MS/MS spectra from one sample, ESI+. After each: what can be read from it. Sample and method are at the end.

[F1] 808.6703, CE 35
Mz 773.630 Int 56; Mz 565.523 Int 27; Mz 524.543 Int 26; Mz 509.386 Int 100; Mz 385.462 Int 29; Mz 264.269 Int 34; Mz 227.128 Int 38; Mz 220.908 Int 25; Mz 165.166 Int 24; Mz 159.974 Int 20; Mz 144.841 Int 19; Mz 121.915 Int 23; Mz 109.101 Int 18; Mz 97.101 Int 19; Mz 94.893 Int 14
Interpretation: Level 3: HexCer 18:1;O2/24:2 | C48H89NO8 | [M+H]+. Retention 9.3 min.

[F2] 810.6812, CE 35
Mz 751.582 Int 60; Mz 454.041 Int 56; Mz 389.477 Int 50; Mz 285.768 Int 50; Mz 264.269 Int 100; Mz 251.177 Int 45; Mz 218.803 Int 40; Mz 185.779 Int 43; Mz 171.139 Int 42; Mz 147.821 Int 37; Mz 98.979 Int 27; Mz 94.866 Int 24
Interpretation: Peaks explained: 264.269 C18H34N+, 171.139 C10H19O2+. [M+H]+ of HexCer 18:1;O2/24:1, C48H91NO8 (rule-based lipid annotation). Retention 9.1 min.

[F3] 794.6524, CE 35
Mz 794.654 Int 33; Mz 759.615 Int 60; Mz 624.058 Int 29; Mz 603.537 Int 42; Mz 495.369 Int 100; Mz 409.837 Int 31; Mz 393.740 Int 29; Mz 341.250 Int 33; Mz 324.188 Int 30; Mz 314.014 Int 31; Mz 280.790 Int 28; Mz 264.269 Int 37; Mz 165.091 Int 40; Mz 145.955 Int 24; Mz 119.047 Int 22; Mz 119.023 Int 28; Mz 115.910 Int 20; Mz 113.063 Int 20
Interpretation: Peaks explained: 759.615 C47H83O7+, 495.369 C29H51O6+. Level 3: HexCer 18:1;O2/23:2 | C47H87NO8 | [M+H]+. Retention 9.1 min.

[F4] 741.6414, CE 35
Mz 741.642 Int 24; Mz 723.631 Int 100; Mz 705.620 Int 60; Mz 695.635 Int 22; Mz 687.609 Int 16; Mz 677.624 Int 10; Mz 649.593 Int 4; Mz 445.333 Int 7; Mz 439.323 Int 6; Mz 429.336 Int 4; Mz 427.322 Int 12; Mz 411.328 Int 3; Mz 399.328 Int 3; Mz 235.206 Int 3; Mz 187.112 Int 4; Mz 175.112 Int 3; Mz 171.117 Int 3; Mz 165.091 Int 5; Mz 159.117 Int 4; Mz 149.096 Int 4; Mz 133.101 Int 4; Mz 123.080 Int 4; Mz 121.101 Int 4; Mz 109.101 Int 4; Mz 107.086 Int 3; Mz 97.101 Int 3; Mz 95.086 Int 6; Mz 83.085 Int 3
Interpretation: Fragments: 723.631 C48H83O4+, 705.620 C48H81O3+, 695.635 C47H83O3+. Ion formula probably C48H85O5+. Retention 9.3 min.

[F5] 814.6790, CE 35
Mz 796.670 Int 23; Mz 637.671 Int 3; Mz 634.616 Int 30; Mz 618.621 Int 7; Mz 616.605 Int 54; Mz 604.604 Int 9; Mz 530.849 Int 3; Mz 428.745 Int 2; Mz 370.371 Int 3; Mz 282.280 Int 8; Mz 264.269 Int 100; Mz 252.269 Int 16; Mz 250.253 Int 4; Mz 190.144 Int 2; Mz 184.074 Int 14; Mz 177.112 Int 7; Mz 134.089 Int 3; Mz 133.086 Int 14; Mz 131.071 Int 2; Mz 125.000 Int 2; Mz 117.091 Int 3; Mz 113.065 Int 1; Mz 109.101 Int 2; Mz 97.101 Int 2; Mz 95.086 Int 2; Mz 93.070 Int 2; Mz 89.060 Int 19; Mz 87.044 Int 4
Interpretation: Likely formula C47H91NO9 ([M+H]+, ion C47H92NO9+). Likely class: Sphingolipids. Retention 9.4 min.

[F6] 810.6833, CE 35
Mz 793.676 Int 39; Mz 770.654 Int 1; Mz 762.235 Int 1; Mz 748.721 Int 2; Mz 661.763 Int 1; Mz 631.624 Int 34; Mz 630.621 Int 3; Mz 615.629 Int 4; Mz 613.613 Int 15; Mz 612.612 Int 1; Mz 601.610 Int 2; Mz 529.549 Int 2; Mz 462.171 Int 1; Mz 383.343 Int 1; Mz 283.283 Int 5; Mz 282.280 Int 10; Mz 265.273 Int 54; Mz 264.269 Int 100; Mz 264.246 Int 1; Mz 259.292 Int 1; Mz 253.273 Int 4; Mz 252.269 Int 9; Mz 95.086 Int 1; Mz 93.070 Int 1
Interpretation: Fragment formulas: 613.613 C39H81O4+, 264.269 C18H34N+. Lipid: HexCer 18:1;O2/24:1 (C48H91NO8, [M+H]+). Retention 9.2 min.

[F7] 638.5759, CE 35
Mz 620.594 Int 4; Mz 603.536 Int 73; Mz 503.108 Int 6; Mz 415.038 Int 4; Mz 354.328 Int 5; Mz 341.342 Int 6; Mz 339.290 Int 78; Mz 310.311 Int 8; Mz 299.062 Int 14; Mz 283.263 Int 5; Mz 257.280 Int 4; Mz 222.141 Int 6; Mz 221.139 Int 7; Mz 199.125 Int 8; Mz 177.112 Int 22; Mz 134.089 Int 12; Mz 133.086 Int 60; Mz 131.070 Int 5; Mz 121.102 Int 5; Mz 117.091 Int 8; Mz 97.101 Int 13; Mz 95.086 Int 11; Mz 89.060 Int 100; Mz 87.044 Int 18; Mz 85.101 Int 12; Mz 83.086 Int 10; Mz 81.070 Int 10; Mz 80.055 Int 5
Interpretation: Likely formula C39H72O5 ([M+NH4]+, ion C39H76NO5+). Likely class: Glycerolipids. Retention 9.1 min.

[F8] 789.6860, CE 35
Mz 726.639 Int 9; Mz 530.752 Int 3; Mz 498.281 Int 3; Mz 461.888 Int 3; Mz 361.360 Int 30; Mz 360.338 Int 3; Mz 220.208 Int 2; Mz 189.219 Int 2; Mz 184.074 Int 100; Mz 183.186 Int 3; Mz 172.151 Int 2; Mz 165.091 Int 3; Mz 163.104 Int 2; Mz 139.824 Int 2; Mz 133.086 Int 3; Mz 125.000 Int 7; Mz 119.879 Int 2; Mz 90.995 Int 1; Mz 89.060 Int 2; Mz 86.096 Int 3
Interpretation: Fragments are those of a sphingomyelin. Mass fits SM 40:0;O2, C45H93N2O6P, as [M+H]+. Retention 9.3 min.

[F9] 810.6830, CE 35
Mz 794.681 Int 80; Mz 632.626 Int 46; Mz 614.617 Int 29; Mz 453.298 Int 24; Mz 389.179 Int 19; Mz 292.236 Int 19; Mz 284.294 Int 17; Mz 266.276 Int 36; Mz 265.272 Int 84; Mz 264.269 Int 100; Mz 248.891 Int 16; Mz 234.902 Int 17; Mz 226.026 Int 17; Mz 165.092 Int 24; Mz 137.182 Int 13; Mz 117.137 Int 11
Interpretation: HexCer 18:1;O2/24:1, C48H91NO8, [M+H]+; hexosylceramide by its class-specific fragments. Double-bond positions are not determined. Retention 9.3 min.

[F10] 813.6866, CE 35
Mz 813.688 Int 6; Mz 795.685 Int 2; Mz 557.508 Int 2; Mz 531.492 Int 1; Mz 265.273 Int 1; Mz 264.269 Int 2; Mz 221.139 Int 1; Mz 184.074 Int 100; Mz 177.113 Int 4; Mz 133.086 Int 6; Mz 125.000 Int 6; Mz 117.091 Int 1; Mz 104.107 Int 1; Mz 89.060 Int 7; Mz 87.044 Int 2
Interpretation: Lipid SM 42:2;O2 (C47H93N2O6P, [M+H]+); chains and positions are not fixed. Retention 9.2 min.

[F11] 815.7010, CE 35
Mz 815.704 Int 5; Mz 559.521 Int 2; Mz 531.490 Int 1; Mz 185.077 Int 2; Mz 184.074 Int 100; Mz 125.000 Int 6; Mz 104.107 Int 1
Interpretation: Fragments are those of a sphingomyelin. Mass fits SM 42:1;O2, C47H95N2O6P, as [M+H]+. Retention 9.2 min.

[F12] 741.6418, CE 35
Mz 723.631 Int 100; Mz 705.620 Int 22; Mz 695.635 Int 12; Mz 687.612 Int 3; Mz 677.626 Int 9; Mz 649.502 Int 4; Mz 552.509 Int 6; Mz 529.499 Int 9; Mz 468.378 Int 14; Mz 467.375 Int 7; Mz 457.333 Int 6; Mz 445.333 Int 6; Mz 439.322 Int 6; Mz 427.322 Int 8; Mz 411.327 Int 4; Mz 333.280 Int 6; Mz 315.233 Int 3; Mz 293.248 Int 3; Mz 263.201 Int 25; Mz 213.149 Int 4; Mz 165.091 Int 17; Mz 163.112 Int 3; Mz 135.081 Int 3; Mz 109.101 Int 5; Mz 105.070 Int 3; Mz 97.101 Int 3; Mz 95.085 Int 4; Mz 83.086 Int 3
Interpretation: Fragment formulas: 723.631 C48H83O4+, 263.201 C17H27O2+. The ion is best explained as C48H85O5+. Retention 9.5 min.

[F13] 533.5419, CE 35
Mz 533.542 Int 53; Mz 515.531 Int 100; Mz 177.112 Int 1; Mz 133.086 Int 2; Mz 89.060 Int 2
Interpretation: Composition C35H69N2O+; not identified further. Retention 9.2 min.

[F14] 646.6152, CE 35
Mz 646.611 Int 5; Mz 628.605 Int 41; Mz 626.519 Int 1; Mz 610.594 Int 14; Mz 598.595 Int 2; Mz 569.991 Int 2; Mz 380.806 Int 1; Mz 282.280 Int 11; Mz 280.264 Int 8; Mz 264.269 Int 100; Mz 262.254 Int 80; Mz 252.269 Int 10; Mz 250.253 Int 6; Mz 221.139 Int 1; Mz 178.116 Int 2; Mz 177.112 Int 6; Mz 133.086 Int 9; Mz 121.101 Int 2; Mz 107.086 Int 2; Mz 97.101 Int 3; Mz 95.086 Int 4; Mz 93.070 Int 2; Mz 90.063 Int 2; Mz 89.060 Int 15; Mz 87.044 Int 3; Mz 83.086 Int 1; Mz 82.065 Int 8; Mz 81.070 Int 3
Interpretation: Lipid Cer 42:3;O2 (C42H79NO3, [M+H]+); chains and positions are not fixed. Retention 9.4 min.

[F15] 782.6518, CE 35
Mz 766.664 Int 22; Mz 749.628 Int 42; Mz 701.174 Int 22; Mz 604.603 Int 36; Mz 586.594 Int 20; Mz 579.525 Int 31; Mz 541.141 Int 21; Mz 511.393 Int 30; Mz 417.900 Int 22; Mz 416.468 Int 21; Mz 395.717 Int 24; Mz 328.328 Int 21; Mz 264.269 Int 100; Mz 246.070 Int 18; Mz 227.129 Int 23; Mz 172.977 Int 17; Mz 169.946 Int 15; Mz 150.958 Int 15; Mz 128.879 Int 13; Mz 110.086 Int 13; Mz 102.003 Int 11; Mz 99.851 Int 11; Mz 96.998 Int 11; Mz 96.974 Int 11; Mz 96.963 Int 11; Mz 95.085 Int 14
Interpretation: Level 3: HexCer 18:1;O2/22:1 | C46H87NO8 | [M+H]+. Retention 9.2 min.

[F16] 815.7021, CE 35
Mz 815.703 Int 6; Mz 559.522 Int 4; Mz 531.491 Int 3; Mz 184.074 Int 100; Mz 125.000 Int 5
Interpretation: Assigned ions: 184.074 C5H15NO4P+, 125.000 C2H6O4P+. Lipid SM 42:1;O2 (C47H95N2O6P, [M+H]+); chains and positions are not fixed. Retention 9.2 min.

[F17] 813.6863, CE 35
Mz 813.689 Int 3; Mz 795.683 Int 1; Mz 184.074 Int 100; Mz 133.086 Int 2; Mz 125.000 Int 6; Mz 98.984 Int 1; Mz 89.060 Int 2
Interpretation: [M+H]+ of SM 42:2;O2, C47H93N2O6P (rule-based lipid annotation). Retention 9.1 min.

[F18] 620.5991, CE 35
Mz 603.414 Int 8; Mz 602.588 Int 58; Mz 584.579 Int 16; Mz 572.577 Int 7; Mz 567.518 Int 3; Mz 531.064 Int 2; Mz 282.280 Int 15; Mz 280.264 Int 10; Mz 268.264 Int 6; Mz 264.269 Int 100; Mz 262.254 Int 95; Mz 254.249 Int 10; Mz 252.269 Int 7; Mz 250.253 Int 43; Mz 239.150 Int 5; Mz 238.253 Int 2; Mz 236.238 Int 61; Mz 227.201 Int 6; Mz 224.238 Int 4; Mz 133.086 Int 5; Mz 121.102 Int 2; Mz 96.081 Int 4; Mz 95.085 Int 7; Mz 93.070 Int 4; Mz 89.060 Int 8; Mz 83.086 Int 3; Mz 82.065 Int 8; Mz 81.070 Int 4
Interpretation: Assigned ions: 602.588 C40H76NO2+, 584.579 C40H74NO+, 264.269 C18H34N+, 262.254 C18H32N+, 250.253 C17H32N+, 236.238 C16H30N+. Fragments are those of a ceramide. Mass fits Cer 40:2;O2, C40H77NO3, as [M+H]+. Retention 9.3 min.

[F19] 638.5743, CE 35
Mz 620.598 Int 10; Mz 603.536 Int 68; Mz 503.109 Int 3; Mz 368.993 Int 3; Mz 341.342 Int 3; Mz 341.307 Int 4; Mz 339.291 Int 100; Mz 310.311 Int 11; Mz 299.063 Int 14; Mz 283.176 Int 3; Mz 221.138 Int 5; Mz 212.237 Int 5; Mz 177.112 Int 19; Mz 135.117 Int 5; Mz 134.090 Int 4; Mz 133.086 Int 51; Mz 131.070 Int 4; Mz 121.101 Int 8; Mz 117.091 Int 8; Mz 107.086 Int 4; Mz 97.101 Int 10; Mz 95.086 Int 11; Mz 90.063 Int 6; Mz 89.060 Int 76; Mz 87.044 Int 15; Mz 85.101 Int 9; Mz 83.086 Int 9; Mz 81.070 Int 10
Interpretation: Fragments: 603.536 C39H71O4+, 339.291 C21H39O3+, 310.311 C20H40NO+, 97.101 C7H13+, 95.086 C7H11+, 87.044 C4H7O2+. Likely formula C39H72O5 ([M+NH4]+, ion C39H76NO5+). Retention 9.2 min.

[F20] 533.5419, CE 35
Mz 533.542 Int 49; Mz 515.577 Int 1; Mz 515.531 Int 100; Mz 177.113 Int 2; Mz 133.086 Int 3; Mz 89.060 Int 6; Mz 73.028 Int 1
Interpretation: Composition C35H69N2O+; not identified further. Retention 9.3 min.

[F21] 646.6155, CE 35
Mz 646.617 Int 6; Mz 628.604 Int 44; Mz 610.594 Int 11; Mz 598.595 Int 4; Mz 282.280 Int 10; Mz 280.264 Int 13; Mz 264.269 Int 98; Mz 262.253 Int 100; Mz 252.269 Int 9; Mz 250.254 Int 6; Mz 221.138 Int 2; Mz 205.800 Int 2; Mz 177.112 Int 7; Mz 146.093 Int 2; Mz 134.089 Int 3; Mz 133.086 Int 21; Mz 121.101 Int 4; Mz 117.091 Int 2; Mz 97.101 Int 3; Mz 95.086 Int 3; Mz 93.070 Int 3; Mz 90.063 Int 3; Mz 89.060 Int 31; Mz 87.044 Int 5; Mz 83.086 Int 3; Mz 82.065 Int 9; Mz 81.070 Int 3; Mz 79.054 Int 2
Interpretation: Lipid Cer 42:3;O2 (C42H79NO3, [M+H]+); chains and positions are not fixed. Retention 9.4 min.

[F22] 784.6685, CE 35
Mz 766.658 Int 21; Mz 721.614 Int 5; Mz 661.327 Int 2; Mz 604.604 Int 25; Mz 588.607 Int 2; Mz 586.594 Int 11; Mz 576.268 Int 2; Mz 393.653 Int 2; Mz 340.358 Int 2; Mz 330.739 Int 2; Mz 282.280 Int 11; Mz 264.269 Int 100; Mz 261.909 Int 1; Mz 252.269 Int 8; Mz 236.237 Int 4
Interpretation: Lipid: HexCer 18:1;O2/22:0 (C46H89NO8, [M+H]+). Double-bond positions are not determined. Retention 9.3 min.

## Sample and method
Organism or sample type: Homo sapiens
Acquired on: Obitrap ID-X Tribrid
Decomposition stage: Skeletonised
Clinical group: deceased body donor
Time: 219 days post-mortem
Material: tibial bone
Method: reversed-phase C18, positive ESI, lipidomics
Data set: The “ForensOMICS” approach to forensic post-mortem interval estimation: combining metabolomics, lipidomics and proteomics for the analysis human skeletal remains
